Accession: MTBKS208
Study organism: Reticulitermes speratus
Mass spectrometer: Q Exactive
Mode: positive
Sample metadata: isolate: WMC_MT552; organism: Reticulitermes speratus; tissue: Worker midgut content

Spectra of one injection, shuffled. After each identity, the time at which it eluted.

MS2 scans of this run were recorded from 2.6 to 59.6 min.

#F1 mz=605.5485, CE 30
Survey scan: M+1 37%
57.0708 | 966 "C4H9+" / 71.0863 | 882 "C5H11+" / 81.0704 | 515 "C6H9+" / 83.0863 | 739 "C6H11+" / 85.1018 | 750 "C6H13+" / 95.0861 | 884 "C7H11+" / 97.1019 | 716 "C7H13+" / 109.1019 | 999 "C8H13+" / 121.1016 | 686 "C9H13+" / 605.5488 | 539 "C39H73O4+ (precursor)"
Interpretation: The ion is C39H73O4+. Likely class: Glycerolipids. Retention 40.42 min.

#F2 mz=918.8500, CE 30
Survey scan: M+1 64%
69.0706 | 481 "C5H9+" / 81.0708 | 579 "C6H9+" / 83.0862 | 321 "C6H11+" / 95.0861 | 542 "C7H11+" / 97.1018 | 484 "C7H13+" / 109.1018 | 490 "C8H13+" / 121.1016 | 320 "C9H13+" / 135.1176 | 355 "C10H15+" / 603.5334 | 380 / 619.5646 | 999
Interpretation: triacylglycerol; TG 55:2; C58H108O6; [M+NH4]+. Retention 48.82 min.

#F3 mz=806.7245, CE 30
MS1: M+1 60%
57.0708 | 413 "C4H9+" / 67.0549 | 416 "C5H7+" / 71.0863 | 332 "C5H11+" / 81.0707 | 641 "C6H9+" / 83.0862 | 619 "C6H11+" / 95.0864 | 999 "C7H11+" / 109.1020 | 584 "C8H13+" / 121.1020 | 551 "C9H13+" / 123.1178 | 355 "C9H15+" / 135.1170 | 364 "C10H15+"
Interpretation: Best ion formula, uncertain: C50H96NO6+. Retention 45.71 min.

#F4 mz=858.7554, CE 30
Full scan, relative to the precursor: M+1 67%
81.0706 | 723 "C6H9+" / 83.0863 | 577 "C6H11+" / 95.0861 | 542 "C7H11+" / 107.0860 | 297 "C8H11+" / 109.1018 | 999 "C8H13+" / 121.1020 | 392 "C9H13+" / 123.1173 | 483 "C9H15+" / 339.2900 | 403 "C21H39O3+" / 559.4674 | 299 / 603.5356 | 621 "C39H71O4+"
Interpretation: Ion C54H100NO6+, likely [M+NH4]+ of C54H96O6; structure open. Likely class: Glycerolipids. Retention 45.69 min.

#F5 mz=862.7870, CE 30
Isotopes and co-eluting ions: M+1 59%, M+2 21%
67.0553 | 316 "C5H7+" / 69.0709 | 454 "C5H9+" / 81.0706 | 516 "C6H9+" / 83.0862 | 405 "C6H11+" / 95.0862 | 836 "C7H11+" / 97.1017 | 412 "C7H13+" / 109.1016 | 419 "C8H13+" / 121.1016 | 328 "C9H13+" / 563.5040 | 999 "C36H67O4+" / 564.5130 | 321
Interpretation: triacylglycerol; TG 51:2; C54H100O6; [M+NH4]+. Retention 47.43 min.

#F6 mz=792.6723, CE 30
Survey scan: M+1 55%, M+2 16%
67.0552 | 353 "C5H7+" / 69.0708 | 195 "C5H9+" / 81.0707 | 239 "C6H9+" / 83.0864 | 214 "C6H11+" / 95.0863 | 276 "C7H11+" / 109.1019 | 817 "C8H13+" / 173.1176 | 251 "C9H17O3+" / 493.3894 | 999 "C30H53O5+" / 494.3921 | 280 / 603.5353 | 288 "C39H71O4+"
Interpretation: Best ion formula, uncertain: C48H90NO7+. Retention 40.19 min.

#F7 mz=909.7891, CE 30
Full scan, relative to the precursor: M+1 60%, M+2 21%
95.0865 | 301 "C7H11+" / 97.1016 | 116 "C7H13+" / 136.0858 | 116 / 151.8268 | 115 / 270.1925 | 143 / 416.4365 | 119 / 603.5363 | 223 "C39H71O4+" / 605.5479 | 318 "C37H74NaO4+" / 627.5321 | 248 / 909.7903 | 999 "C57H106NaO6+ (precursor)"
Interpretation: Best ion formula, uncertain: C57H106NaO6+. Retention 48.62 min.

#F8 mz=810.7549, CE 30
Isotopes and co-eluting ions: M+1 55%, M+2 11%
57.0708 | 916 "C4H9+" / 71.0862 | 597 "C5H11+" / 81.0708 | 568 "C6H9+" / 83.0863 | 292 "C6H11+" / 95.0859 | 710 "C7H11+" / 109.1019 | 591 "C8H13+" / 293.8880 | 279 / 530.9919 | 289 / 537.4869 | 999 / 551.5021 | 354
Interpretation: triacylglycerol; TG 47:0; C50H96O6; [M+NH4]+. Sum composition; the individual chains are not resolved. Retention 47.34 min.

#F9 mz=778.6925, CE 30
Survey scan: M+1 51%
69.0706 | 477 "C5H9+" / 81.0706 | 362 "C6H9+" / 83.0864 | 814 "C6H11+" / 95.0863 | 485 "C7H11+" / 97.1017 | 504 "C7H13+" / 109.1019 | 387 "C8H13+" / 479.4117 | 564 "C30H55O4+" / 505.4200 | 436 / 577.5197 | 999 "C37H69O4+" / 578.5230 | 639
Interpretation: Ion C48H92NO6+, likely [M+NH4]+ of C48H88O6; structure open. Likely class: Glycerolipids. Retention 44.94 min.

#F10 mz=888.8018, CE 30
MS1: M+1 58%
69.0706 | 353 "C5H9+" / 81.0706 | 795 "C6H9+" / 95.0863 | 578 "C7H11+" / 109.1017 | 411 "C8H13+" / 121.1018 | 699 "C9H13+" / 123.1174 | 619 "C9H15+" / 135.1172 | 276 "C10H15+" / 589.5193 | 999 "C38H69O4+" / 590.5234 | 313 / 591.5349 | 460 "C38H71O4+"
Interpretation: Ion C56H106NO6+, likely [M+NH4]+ of C56H102O6; structure open. Likely class: Glycerolipids. Retention 47.59 min.

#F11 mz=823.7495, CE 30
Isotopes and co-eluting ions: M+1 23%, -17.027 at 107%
67.0551 | 352 "C5H7+" / 69.0708 | 296 "C5H9+" / 81.0707 | 459 "C6H9+" / 83.0861 | 312 "C6H11+" / 95.0863 | 999 "C7H11+" / 97.1018 | 382 "C7H13+" / 109.1018 | 556 "C8H13+" / 121.1015 | 400 "C9H13+" / 522.4584 | 834 / 523.4612 | 919
Interpretation: The ion is C50H99N2O6+. Another ion of the same compound would help confirm this. Retention 45.99 min.

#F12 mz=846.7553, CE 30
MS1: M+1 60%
67.0552 | 462 "C5H7+" / 69.0708 | 460 "C5H9+" / 81.0707 | 829 "C6H9+" / 83.0864 | 483 "C6H11+" / 95.0863 | 999 "C7H11+" / 109.1019 | 631 "C8H13+" / 121.1018 | 435 "C9H13+" / 135.1174 | 437 "C10H15+" / 547.4728 | 743 "C35H63O4+" / 549.4883 | 564 "C35H65O4+"
Interpretation: triacylglycerol; TG 50:3; C53H96O6; [M+NH4]+. Retention 46.24 min.

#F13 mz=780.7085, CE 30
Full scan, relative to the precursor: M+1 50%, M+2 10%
57.0708 | 430 "C4H9+" / 69.0708 | 365 "C5H9+" / 71.0864 | 396 "C5H11+" / 81.0708 | 432 "C6H9+" / 83.0864 | 448 "C6H11+" / 95.0862 | 831 "C7H11+" / 109.1017 | 594 "C8H13+" / 481.4259 | 999 "C30H57O4+" / 535.4704 | 346 / 549.4860 | 366
Interpretation: Lipid: TG 45:1 (C48H90O6, [M+NH4]+). Only the total of carbons and double bonds is known. Retention 45.23 min.

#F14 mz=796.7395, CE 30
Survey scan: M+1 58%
57.0708 | 545 "C4H9+" / 71.0864 | 676 "C5H11+" / 81.0708 | 562 "C6H9+" / 83.0866 | 505 "C6H11+" / 85.1021 | 452 "C6H13+" / 95.0864 | 704 "C7H11+" / 109.1021 | 576 "C8H13+" / 523.4734 | 999 "C33H63O4+" / 524.4726 | 296 / 551.5034 | 504
Interpretation: triacylglycerol; TG 46:0; C49H94O6; [M+NH4]+. Only the total of carbons and double bonds is known. Retention 46.69 min.

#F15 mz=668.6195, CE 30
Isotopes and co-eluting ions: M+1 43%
57.0706 | 275 "C4H9+" / 67.0550 | 256 "C5H7+" / 71.0863 | 237 "C5H11+" / 81.0705 | 250 "C6H9+" / 83.0861 | 412 "C6H11+" / 95.0860 | 233 "C7H11+" / 339.2909 | 999 "C21H39O3+" / 369.3358 | 930 / 370.3397 | 289 / 633.5816 | 627
Interpretation: diacylglycerol; DG 18:1_20:0; C41H78O5; [M+NH4]+. Chain lengths come from the fragments; sn-positions and double-bond positions are open. Retention 41.95 min.

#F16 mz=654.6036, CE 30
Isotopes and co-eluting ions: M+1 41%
69.0706 | 268 "C5H9+" / 81.0705 | 289 "C6H9+" / 83.0863 | 308 "C6H11+" / 95.0863 | 295 "C7H11+" / 97.1018 | 215 "C7H13+" / 111.1175 | 203 "C8H15+" / 135.1178 | 198 "C10H15+" / 339.2901 | 999 "C21H39O3+" / 355.3196 | 749 / 356.3260 | 287
Interpretation: Ion C40H80NO5+, likely [M+NH4]+ of C40H76O5; structure open. Likely class: Glycerolipids. Retention 40.88 min.

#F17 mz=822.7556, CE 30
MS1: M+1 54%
69.0708 | 364 "C5H9+" / 71.0864 | 716 "C5H11+" / 81.0708 | 563 "C6H9+" / 83.0864 | 491 "C6H11+" / 85.1020 | 473 "C6H13+" / 95.0863 | 941 "C7H11+" / 109.1019 | 605 "C8H13+" / 523.4731 | 999 "C33H63O4+" / 549.4883 | 772 "C35H65O4+" / 577.5203 | 606 "C37H69O4+"
Interpretation: Lipid: TG 48:1 (C51H96O6, [M+NH4]+). Only the total of carbons and double bonds is known. Retention 46.92 min.

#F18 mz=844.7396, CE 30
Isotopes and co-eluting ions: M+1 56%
67.0550 | 610 "C5H7+" / 69.0709 | 692 "C5H9+" / 81.0708 | 927 "C6H9+" / 83.0863 | 527 "C6H11+" / 95.0864 | 995 "C7H11+" / 109.1017 | 977 "C8H13+" / 121.1016 | 999 "C9H13+" / 339.2890 | 742 / 545.4560 | 564 / 601.5203 | 769 "C39H69O4+"
Interpretation: Best ion formula, uncertain: C53H98NO6+. Retention 45.55 min.

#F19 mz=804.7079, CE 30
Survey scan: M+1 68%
69.0706 | 780 "C5H9+" / 81.0705 | 667 "C6H9+" / 83.0864 | 999 "C6H11+" / 95.0864 | 778 "C7H11+" / 97.1016 | 636 "C7H13+" / 109.1019 | 499 "C8H13+" / 121.1016 | 539 "C9H13+" / 135.1171 | 642 "C10H15+" / 505.4268 | 626 "C32H57O4+" / 603.5330 | 785
Interpretation: Level 3: TG 47:3 | C50H90O6 | [M+NH4]+. Retention 44.84 min.

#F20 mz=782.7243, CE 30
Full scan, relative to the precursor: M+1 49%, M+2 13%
57.0708 | 630 "C4H9+" / 71.0863 | 767 "C5H11+" / 81.0707 | 665 "C6H9+" / 95.0862 | 999 "C7H11+" / 97.1018 | 785 "C7H13+" / 109.1019 | 547 "C8H13+" / 123.1176 | 654 "C9H15+" / 509.4558 | 785 / 510.4648 | 656 / 537.4854 | 616
Interpretation: Best ion formula, uncertain: C48H96NO6+. Retention 46.18 min.

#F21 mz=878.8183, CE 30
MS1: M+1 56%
71.0863 | 682 "C5H11+" / 81.0708 | 619 "C6H9+" / 83.0864 | 611 "C6H11+" / 85.1022 | 487 "C6H13+" / 95.0863 | 826 "C7H11+" / 97.1018 | 458 "C7H13+" / 109.1020 | 513 "C8H13+" / 577.5195 | 999 "C37H69O4+" / 579.5345 | 939 / 605.5506 | 788 "C39H73O4+"
Interpretation: triacylglycerol; TG 52:1; C55H104O6; [M+NH4]+. Retention 48.70 min.

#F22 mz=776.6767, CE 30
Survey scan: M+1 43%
69.0706 | 681 "C5H9+" / 81.0704 | 475 "C6H9+" / 83.0862 | 999 "C6H11+" / 97.1020 | 499 "C7H13+" / 121.1018 | 647 "C9H13+" / 189.1847 | 430 "C11H25O2+" / 237.2261 | 449 / 505.4211 | 532 / 575.4980 | 829 / 671.0589 | 495
Interpretation: Best ion formula, uncertain: C48H90NO6+. Retention 43.75 min.

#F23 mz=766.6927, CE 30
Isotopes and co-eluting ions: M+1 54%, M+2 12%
57.0708 | 584 "C4H9+" / 71.0863 | 605 "C5H11+" / 81.0707 | 509 "C6H9+" / 83.0864 | 442 "C6H11+" / 95.0863 | 933 "C7H11+" / 109.1017 | 527 "C8H13+" / 467.4097 | 999 "C29H55O4+" / 468.4132 | 405 / 521.4567 | 588 "C33H61O4+" / 549.4868 | 624
Interpretation: triacylglycerol; TG 44:1; C47H88O6; [M+NH4]+. Sum composition; the individual chains are not resolved. Retention 44.91 min.

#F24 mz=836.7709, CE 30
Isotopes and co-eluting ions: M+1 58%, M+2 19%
71.0863 | 709 "C5H11+" / 81.0707 | 655 "C6H9+" / 83.0862 | 530 "C6H11+" / 85.1018 | 642 "C6H13+" / 95.0863 | 999 "C7H11+" / 97.1019 | 525 "C7H13+" / 109.1017 | 805 "C8H13+" / 537.4863 | 835 / 563.5026 | 610 / 577.5198 | 541 "C37H69O4+"
Interpretation: triacylglycerol; TG 49:1; C52H98O6; [M+NH4]+. Retention 47.37 min.

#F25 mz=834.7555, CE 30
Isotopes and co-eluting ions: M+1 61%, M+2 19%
69.0709 | 283 "C5H9+" / 71.0864 | 282 "C5H11+" / 81.0707 | 454 "C6H9+" / 83.0863 | 377 "C6H11+" / 95.0864 | 564 "C7H11+" / 97.1019 | 290 "C7H13+" / 109.1019 | 398 "C8H13+" / 535.4731 | 999 "C34H63O4+" / 536.4776 | 273 / 603.5338 | 266
Interpretation: Level 3: TG 49:2 | C52H96O6 | [M+NH4]+. Only the total of carbons and double bonds is known. Retention 46.48 min.

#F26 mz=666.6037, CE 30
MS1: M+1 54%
81.0703 | 176 "C6H9+" / 83.0862 | 191 "C6H11+" / 95.0862 | 189 "C7H11+" / 97.1017 | 188 "C7H13+" / 121.1015 | 199 "C9H13+" / 135.1171 | 158 "C10H15+" / 339.2892 | 999 / 340.2929 | 189 / 367.3207 | 405 "C23H43O3+" / 631.5658 | 163
Interpretation: Level 3: DG 18:1_20:1 | C41H76O5 | [M+NH4]+. Double-bond positions are not determined. Retention 40.83 min.

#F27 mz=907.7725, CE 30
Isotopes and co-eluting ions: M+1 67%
69.0707 | 139 "C5H9+" / 81.0708 | 143 "C6H9+" / 83.0864 | 140 "C6H11+" / 95.0865 | 188 "C7H11+" / 265.2536 | 146 "C18H33O+" / 603.5352 | 376 / 604.5349 | 159 / 625.5186 | 470 "C39H70NaO4+" / 626.5182 | 218 / 907.7737 | 999 "C57H104NaO6+ (precursor)"
Interpretation: C57H104O6, [M+Na]+: TG 54:3 or an isomer (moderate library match). Retention 47.85 min.

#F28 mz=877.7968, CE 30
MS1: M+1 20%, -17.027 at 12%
67.0550 | 395 "C5H7+" / 69.0706 | 578 "C5H9+" / 81.0705 | 604 "C6H9+" / 83.0863 | 553 "C6H11+" / 95.0862 | 646 "C7H11+" / 109.1016 | 446 "C8H13+" / 121.1018 | 602 "C9H13+" / 576.5102 | 850 / 577.5082 | 999 "C36H67NO4+•" / 605.5405 | 469 "C38H71NO4+•"
Interpretation: The ion is C54H105N2O6+. Another ion of the same compound would help confirm this. Retention 46.99 min.

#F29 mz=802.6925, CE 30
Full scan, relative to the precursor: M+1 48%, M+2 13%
67.0549 | 704 "C5H7+" / 69.0705 | 498 "C5H9+" / 81.0709 | 971 "C6H9+" / 83.0862 | 778 "C6H11+" / 95.0861 | 999 "C7H11+" / 97.1017 | 466 "C7H13+" / 109.1019 | 431 "C8H13+" / 121.1015 | 451 "C9H13+" / 503.4101 | 416 "C32H55O4+" / 601.5211 | 890 "C39H69O4+"
Interpretation: The ion is C50H92NO6+. Likely class: Glycerolipids. Retention 43.98 min.

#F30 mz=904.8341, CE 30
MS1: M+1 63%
69.0708 | 386 "C5H9+" / 81.0707 | 470 "C6H9+" / 83.0864 | 456 "C6H11+" / 95.0863 | 661 "C7H11+" / 97.1018 | 464 "C7H13+" / 109.1018 | 427 "C8H13+" / 135.1171 | 316 "C10H15+" / 603.5354 | 589 "C39H71O4+" / 605.5509 | 999 "C39H73O4+" / 606.5536 | 408
Interpretation: Lipid: TG 54:2 (C57H106O6, [M+NH4]+). Sum composition; the individual chains are not resolved. Retention 48.70 min.

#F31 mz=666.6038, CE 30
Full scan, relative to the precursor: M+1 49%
69.0704 | 330 "C5H9+" / 81.0707 | 300 "C6H9+" / 83.0862 | 221 "C6H11+" / 95.0861 | 309 "C7H11+" / 97.1019 | 206 "C7H13+" / 339.2894 | 999 "C21H39O3+" / 340.2906 | 212 / 367.3229 | 790 / 368.3253 | 229 / 631.5727 | 242
Interpretation: Ion C41H80NO5+, likely [M+NH4]+ of C41H76O5; structure open. Likely class: Glycerolipids. Retention 40.48 min.

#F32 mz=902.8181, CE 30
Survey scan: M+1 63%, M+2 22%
69.0709 | 327 "C5H9+" / 81.0708 | 421 "C6H9+" / 83.0865 | 379 "C6H11+" / 95.0863 | 493 "C7H11+" / 97.1019 | 309 "C7H13+" / 109.1019 | 293 "C8H13+" / 135.1174 | 298 "C10H15+" / 603.5364 | 415 "C39H71O4+" / 604.5392 | 999 / 605.5424 | 484
Interpretation: triacylglycerol; TG 54:3; C57H104O6; [M+NH4]+. Sum composition; the individual chains are not resolved. Retention 47.81 min.

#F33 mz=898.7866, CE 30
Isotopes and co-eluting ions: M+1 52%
67.0552 | 568 "C5H7+" / 69.0707 | 315 "C5H9+" / 81.0707 | 999 "C6H9+" / 83.0861 | 414 "C6H11+" / 95.0863 | 985 "C7H11+" / 109.1018 | 660 "C8H13+" / 121.1018 | 401 "C9H13+" / 599.5081 | 361 / 601.5208 | 936 "C39H69O4+" / 602.5229 | 430
Interpretation: Level 3: TG 54:5 | C57H100O6 | [M+NH4]+. Sum composition; the individual chains are not resolved. Retention 46.36 min.

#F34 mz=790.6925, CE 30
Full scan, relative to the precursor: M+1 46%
67.0551 | 597 "C5H7+" / 69.0707 | 775 "C5H9+" / 81.0705 | 869 "C6H9+" / 83.0863 | 581 "C6H11+" / 95.0862 | 999 "C7H11+" / 97.1020 | 500 "C7H13+" / 109.1017 | 531 "C8H13+" / 111.0809 | 401 "C7H11O+" / 121.1022 | 714 "C9H13+" / 123.1175 | 463 "C9H15+"
Interpretation: The ion is C49H92NO6+. Retention 44.35 min.
